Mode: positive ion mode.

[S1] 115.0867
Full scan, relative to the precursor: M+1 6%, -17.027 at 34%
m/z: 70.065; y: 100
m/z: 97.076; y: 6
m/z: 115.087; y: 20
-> Ion C5H11N2O+, likely [M+H]+ of C5H10N2O; structure open. Estimated probability 0.96. Retention 497 s. CE 30.
Candidates, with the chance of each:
- 3-aminopiperidin-2-one, NC1CCCNC1=O as [M+H]+ (15%)
- Ornithine, NCCCC(N)C(=O)O as [M+H-H2O]+ (15%)
- none of these (70%)
Annotated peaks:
- 115.087: C5H11N2O+ precursor
- 97.076: C5H9N2+
- 70.065: C4H8N+

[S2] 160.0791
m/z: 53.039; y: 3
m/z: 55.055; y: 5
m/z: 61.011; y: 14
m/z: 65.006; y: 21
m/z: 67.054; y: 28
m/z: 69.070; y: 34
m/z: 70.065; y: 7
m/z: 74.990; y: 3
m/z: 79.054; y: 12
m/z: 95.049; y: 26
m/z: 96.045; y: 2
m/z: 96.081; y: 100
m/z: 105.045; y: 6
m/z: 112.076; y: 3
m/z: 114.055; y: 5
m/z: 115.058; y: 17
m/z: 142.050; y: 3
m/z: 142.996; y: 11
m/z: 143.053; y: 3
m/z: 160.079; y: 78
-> Ion formula C7H14NOS+; adduct and structure open. Estimated probability 0.99. Retention 498 s. CE 30.
Annotated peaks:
- 160.079: C7H14NOS+ precursor
- 115.058: C6H11S+
- 96.081: C6H10N+
- 95.049: C6H7O+
- 79.054: C6H7+
- 70.065: C4H8N+
- 69.070: C5H9+
- 67.054: C5H7+
- 65.006: CH5OS+
- 61.011: C2H5S+
- 55.055: C4H7+

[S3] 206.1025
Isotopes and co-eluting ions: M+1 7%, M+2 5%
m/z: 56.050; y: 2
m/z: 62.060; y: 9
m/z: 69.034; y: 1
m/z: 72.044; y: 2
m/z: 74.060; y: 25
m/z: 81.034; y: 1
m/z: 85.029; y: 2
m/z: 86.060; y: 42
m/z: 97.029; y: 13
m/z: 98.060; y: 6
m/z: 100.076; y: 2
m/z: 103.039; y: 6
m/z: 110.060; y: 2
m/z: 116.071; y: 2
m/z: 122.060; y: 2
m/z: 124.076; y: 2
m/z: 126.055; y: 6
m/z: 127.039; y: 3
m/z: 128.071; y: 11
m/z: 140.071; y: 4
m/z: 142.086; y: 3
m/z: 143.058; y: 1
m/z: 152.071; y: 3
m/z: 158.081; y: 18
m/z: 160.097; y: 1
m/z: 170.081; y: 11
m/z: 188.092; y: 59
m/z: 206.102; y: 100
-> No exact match. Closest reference: N-methyldeoxynojirimycin, CN1CC(O)C(O)C(O)C1CO ([M+H]+ 178.1074), shifted by +27.9949 (+CO). Formula C8H15NO5, [M+H]+. The formula is firmer than the structure. Retention 497 s. CE 30.
Annotated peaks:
- 206.102: C8H16NO5+ precursor
- 188.092: C8H14NO4+
- 170.081: C8H12NO3+
- 160.097: C7H14NO3+
- 152.071: C8H10NO2+
- 142.086: C7H12NO2+
- 140.071: C7H10NO2+
- 128.071: C6H10NO2+
- 124.076: C7H10NO+
- 122.060: C7H8NO+
- 116.071: C5H10NO2+
- 110.060: C6H8NO+
- 100.076: C5H10NO+
- 98.060: C5H8NO+
- 97.029: C5H5O2+
- 86.060: C4H8NO+
- 85.029: C4H5O2+
- 74.060: C3H8NO+
- 69.034: C4H5O+

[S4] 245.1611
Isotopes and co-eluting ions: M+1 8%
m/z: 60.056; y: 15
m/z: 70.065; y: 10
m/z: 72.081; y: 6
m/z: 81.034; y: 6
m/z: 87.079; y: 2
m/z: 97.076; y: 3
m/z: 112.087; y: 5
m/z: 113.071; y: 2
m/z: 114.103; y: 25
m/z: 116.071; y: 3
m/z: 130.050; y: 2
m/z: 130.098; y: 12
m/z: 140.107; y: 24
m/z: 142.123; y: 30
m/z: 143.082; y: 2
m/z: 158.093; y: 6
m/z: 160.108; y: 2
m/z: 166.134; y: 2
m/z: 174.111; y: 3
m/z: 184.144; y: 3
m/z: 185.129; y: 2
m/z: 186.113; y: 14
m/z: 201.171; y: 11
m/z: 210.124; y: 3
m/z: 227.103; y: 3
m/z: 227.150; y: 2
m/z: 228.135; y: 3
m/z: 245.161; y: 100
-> Level 3: related to the [M+H]+ ion of Octopine, CC(NC(CCCN=C(N)N)C(=O)O)C(=O)O, with +CH2 -O (-1.9793 Da). That gives C10H20N4O3 ([M+H]+). The scaffold is a hypothesis. Retention 497 s. CE 30.
Annotated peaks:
- 245.161: C10H21N4O3+ precursor
- 228.135: C10H18N3O3+
- 227.150: C10H19N4O2+
- 186.113: C9H16NO3+
- 158.093: C6H12N3O2+
- 142.123: C8H16NO+
- 140.107: C8H14NO+
- 130.098: C5H12N3O+
- 116.071: C5H10NO2+
- 114.103: C5H12N3+
- 113.071: C5H9N2O+
- 112.087: C5H10N3+
- 97.076: C5H9N2+
- 72.081: C4H10N+
- 70.065: C4H8N+

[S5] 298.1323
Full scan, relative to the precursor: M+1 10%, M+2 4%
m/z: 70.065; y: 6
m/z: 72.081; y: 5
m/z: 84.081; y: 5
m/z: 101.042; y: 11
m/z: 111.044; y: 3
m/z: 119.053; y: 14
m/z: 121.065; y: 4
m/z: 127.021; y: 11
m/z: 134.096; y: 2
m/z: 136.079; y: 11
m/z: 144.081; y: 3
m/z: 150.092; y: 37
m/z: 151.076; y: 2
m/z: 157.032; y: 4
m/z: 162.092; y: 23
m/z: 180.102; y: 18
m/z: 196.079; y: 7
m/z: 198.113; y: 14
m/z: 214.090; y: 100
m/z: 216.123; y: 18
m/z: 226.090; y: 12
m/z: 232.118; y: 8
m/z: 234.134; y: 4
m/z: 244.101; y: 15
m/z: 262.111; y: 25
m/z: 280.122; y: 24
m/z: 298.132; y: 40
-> Ion C11H24NO6S+, likely [M+H]+ of C11H23NO6S; structure open. Class: Organooxygen compounds. Estimated probability 0.93. Retention 498 s. CE 30.
Annotated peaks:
- 298.132: C11H24NO6S+ precursor
- 280.122: C11H22NO5S+
- 262.111: C11H20NO4S+
- 244.101: C11H18NO3S+
- 234.134: C10H20NO5+
- 232.118: C10H18NO5+
- 226.090: C11H16NO2S+
- 216.123: C10H18NO4+
- 214.090: C10H16NO2S+
- 198.113: C10H16NO3+
- 196.079: C10H14NOS+
- 180.102: C10H14NO2+
- 162.092: C10H12NO+
- 150.092: C9H12NO+
- 136.079: C5H14NOS+
- 127.021: C6H7OS+
- 119.053: C5H11OS+
- 101.042: C5H9S+
- 84.081: C5H10N+
- 72.081: C4H10N+
- 70.065: C4H8N+

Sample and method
Sample origin: Arabidopsis thaliana
Acquired on: Thermo Q Exactive HF hybrid Orbitrap
Sample: material: plant tissue; method: HILIC amide, positive mode
Study: Arabidopsis Nit1 knockout metabolomics
